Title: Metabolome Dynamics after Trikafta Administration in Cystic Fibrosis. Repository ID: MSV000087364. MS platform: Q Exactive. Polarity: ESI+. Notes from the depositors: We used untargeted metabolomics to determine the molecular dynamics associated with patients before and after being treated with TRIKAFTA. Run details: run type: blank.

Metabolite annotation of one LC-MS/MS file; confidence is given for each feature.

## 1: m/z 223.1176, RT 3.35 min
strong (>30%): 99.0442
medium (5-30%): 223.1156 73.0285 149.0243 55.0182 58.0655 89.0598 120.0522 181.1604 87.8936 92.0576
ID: Likely formula C9H18O6 ([M+H]+, ion C9H19O6+).
Possible structures for C9H18O6 [M+H]+ (probability): O=C(CCOCCOCCO)OCCO (in silico), p=0.07 | O=C(CCO)OCCOCCOCCO (in silico), p=0.07 | 2-[1,1-bis(2-hydroxyethoxy)prop-1-en-2-yloxy]ethanol, CC(OCCO)=C(OCCO)OCCO, p=0.05 | something else, p=0.81

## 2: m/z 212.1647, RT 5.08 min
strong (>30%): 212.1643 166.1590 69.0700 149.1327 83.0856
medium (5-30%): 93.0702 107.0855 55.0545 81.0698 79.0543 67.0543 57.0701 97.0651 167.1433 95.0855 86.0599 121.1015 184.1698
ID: Main product ions: 166.1590 C11H20N+, 149.1327 C11H17+, 83.0856 C6H11+, 69.0700 C5H9+. Level 3: related to the [M+H-H2O]+ ion of Dodecanedioic acid, O=C(O)CCCCCCCCCCC(=O)O, with +HN -O (-0.9840 Da). That gives C12H22NO2+. The link is tentative.

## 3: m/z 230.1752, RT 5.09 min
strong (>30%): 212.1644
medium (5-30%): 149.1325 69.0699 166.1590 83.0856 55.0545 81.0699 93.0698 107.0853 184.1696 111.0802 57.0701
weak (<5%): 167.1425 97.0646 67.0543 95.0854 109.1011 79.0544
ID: Fragment formulas: 212.1644 C12H22NO2+, 69.0699 C5H9+. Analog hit: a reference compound | CCCC(C)CC(CN)CC(=O)O | [M+H]+ | delta +42.0106 | +C2H2O. That gives C12H23NO3 ([M+H]+). The scaffold is a hypothesis.

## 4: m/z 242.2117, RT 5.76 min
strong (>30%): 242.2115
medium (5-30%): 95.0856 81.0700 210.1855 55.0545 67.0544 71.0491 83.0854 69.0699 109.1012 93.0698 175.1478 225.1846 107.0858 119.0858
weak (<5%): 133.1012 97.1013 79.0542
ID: Likely formula C14H27NO2 ([M+H]+, ion C14H28NO2+).
Possible structures for C14H27NO2 [M+H]+ (probability): methyl (Z)-13-aminotridec-8-enoate, COC(=O)CCCCCCC=CCCCCN, p=0.41 | something else, p=0.59

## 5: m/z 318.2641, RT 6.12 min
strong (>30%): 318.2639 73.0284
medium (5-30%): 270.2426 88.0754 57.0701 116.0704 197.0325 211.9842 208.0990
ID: Main product ions: 270.2426 C16H32NO2+, 88.0754 C4H10NO+, 73.0284 C3H5O2+. Best ion formula, uncertain: C17H36NO4+.

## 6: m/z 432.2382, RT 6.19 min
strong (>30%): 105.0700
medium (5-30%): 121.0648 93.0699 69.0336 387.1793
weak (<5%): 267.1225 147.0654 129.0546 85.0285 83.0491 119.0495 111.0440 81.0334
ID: Peaks explained: 121.0648 C8H9O+, 105.0700 C8H9+, 93.0699 C7H9+, 69.0336 C4H5O+. Best ion formula, uncertain: C24H34NO6+.

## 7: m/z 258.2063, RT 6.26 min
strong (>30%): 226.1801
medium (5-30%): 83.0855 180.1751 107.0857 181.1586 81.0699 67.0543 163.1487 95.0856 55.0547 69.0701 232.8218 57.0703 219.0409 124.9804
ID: Fragment formulas: 226.1801 C13H24NO2+, 180.1751 C12H22N+, 107.0857 C8H11+, 83.0855 C6H11+. Likely formula C14H27NO3 ([M+H]+, ion C14H28NO3+).

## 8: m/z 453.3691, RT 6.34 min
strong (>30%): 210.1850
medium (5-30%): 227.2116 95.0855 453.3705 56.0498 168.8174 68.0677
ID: Assigned ions: 227.2116 C13H27N2O+, 210.1850 C13H24NO+. Best ion formula, uncertain: C26H49N2O4+.

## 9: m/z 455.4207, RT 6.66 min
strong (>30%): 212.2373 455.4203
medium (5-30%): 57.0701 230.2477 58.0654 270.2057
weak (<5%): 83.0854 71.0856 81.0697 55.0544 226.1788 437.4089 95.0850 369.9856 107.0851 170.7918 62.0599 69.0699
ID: Peaks explained: 212.2373 C14H30N+, 57.0701 C4H9+. Best ion formula, uncertain: C27H55N2O3+.

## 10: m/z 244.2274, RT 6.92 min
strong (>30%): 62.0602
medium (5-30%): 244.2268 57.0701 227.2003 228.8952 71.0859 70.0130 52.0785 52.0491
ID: NAE 12:0, C14H29NO2, [M+H]+; N-acylethanolamine by its class-specific fragments.

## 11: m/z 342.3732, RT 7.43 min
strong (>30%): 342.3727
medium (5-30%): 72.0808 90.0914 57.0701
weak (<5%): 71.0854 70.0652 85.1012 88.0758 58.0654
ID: Fragments: 90.0914 C4H12NO+, 85.1012 C6H13+, 72.0808 C4H10N+, 71.0854 C5H11+, 70.0652 C4H8N+, 57.0701 C4H9+. Ion formula C22H48NO+; adduct and structure open.

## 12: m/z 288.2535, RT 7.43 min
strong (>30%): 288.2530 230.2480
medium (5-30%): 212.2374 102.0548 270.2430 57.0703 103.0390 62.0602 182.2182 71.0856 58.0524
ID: Fragment formulas: 230.2480 C14H32NO+, 212.2374 C14H30N+. Likely formula C16H33NO3 ([M+H]+, ion C16H34NO3+).

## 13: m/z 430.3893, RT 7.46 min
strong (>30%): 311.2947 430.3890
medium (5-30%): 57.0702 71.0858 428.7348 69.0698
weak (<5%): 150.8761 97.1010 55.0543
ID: Ion formula C25H52NO4+; adduct and structure open.

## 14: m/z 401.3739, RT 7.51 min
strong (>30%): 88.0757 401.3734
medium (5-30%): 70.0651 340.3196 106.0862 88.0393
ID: Fragment formulas: 106.0862 C4H12NO2+, 88.0757 C4H10NO+, 70.0651 C4H8N+. Likely formula C23H48N2O3 ([M+H]+, ion C23H49N2O3+).

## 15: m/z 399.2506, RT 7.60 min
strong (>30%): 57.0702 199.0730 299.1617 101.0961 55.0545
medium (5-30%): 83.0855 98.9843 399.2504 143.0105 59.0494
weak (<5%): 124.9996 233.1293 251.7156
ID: Tri(butoxyethyl)phosphate, CCCCOCCOP(=O)(OCCOCCCC)OCCOCCCC; C18H39O7P, [M+H]+. No standard was run.
Possible structures for C18H39O7P [M+H]+ (probability): Tri(butoxyethyl)phosphate, CCCCOCCOP(=O)(OCCOCCCC)OCCOCCCC, p=0.97 | something else, p=0.03

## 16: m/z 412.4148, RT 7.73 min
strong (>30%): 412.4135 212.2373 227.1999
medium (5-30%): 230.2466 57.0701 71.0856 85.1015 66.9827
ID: Fragments: 227.1999 C14H27O2+, 212.2373 C14H30N+, 71.0856 C5H11+, 57.0701 C4H9+. Likely formula C26H53NO2 ([M+H]+, ion C26H54NO2+).
Possible structures for C26H53NO2 [M+H]+ (probability): CCCCCCCCCCCCNCCOC(=O)CCCCCCCCCCC (in silico), p=0.14 | something else, p=0.86

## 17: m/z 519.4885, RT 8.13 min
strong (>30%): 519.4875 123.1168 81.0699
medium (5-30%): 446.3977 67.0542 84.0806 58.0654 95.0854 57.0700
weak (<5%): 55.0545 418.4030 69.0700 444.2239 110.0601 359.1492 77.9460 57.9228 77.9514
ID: Assigned ions: 123.1168 C9H15+, 95.0854 C7H11+, 84.0806 C5H10N+, 81.0699 C6H9+, 67.0542 C5H7+, 58.0654 C3H8N+. Likely formula C33H62N2O2 ([M+H]+, ion C33H63N2O2+).
Possible structures for C33H62N2O2 [M+H]+ (probability): CCCCCCCCCCCCCCCCCCCCC1CC(=O)N(C2CC(C)(C)NC(C)(C)C2)C1=O (in silico), p=0.19 | CCCCCCCCCCC1(CCCCCCCCCC)CC(=O)N(C2CC(C)(C)NC(C)(C)C2)C1=O, p=0.05 | something else, p=0.76

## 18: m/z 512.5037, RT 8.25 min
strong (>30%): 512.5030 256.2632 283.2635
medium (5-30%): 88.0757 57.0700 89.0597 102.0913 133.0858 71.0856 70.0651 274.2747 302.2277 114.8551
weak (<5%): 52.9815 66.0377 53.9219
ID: Ion formula C32H66NO3+; adduct and structure open.

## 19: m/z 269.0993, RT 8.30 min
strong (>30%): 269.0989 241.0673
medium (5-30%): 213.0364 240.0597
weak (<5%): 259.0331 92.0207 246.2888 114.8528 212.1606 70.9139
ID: 2,4-Diethyl-thioxanthen-9-one, CCc1cc(CC)c2sc3ccccc3c(=O)c2c1; C17H16OS, [M+H]+. No standard was run. Likely class: Benzothiophenes.
Possible structures for C17H16OS [M+H]+ (probability): 2,4-Diethyl-thioxanthen-9-one, CCc1cc(CC)c2sc3ccccc3c(=O)c2c1, p=0.91 | something else, p=0.09
